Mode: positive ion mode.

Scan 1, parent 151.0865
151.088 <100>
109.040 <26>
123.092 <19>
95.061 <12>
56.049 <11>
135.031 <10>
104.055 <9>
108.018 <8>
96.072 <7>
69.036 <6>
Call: Composition C8H11N2O+; not identified further. It comes off at 120 s.
Peak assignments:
- m/z 151.088 C8H11N2O+ precursor
- m/z 123.092 C7H11N2+
- m/z 109.040 C5H5N2O+
- m/z 95.061 C5H7N2+
- m/z 56.049 C3H6N+

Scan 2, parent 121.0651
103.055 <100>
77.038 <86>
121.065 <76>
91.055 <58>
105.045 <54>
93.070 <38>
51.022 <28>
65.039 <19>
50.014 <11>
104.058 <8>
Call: Composition C8H9O+; not identified further. It comes off at 120 s.
Peak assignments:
- m/z 121.065 C8H9O+ precursor
- m/z 103.055 C8H7+
- m/z 93.070 C7H9+
- m/z 91.055 C7H7+
- m/z 77.038 C6H5+
- m/z 65.039 C5H5+
- m/z 51.022 C4H3+
- m/z 50.014 C4H2+•

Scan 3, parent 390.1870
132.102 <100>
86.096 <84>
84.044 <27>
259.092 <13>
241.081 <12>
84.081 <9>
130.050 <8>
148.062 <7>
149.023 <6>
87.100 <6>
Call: C16H28N3O8+; most likely C16H27N3O8 as [M+H]+. No structure assigned. It comes off at 136 s.
Peak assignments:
- m/z 259.092 C10H15N2O6+
- m/z 149.023 C8H5O3+
- m/z 132.102 C6H14NO2+
- m/z 130.050 C5H8NO3+
- m/z 86.096 C5H12N+
- m/z 84.081 C5H10N+
- m/z 84.044 C4H6NO+
Candidates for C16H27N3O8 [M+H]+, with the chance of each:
- 0.30 Glu-Glu-Ile, CCC(C)C(NC(=O)C(CCC(=O)O)NC(=O)C(N)CCC(=O)O)C(=O)O
- 0.10 Glu-Glu-Leu, CC(C)CC(NC(=O)C(CCC(=O)O)NC(=O)C(N)CCC(=O)O)C(=O)O
- 0.03 Glu-Ile-Glu, CCC(C)C(NC(=O)C(N)CCC(=O)O)C(=O)NC(CCC(=O)O)C(=O)O
- 0.57 other

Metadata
Organism or sample type: Pseudomonas aeruginosa
Instrument: timsTOF Pro
Time: grown to OD600 about 2
Material: bacterial cell pellet
Method: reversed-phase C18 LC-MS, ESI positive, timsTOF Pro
Extract: methanol
Medium: LB medium
Strain: isolate F1864
Title: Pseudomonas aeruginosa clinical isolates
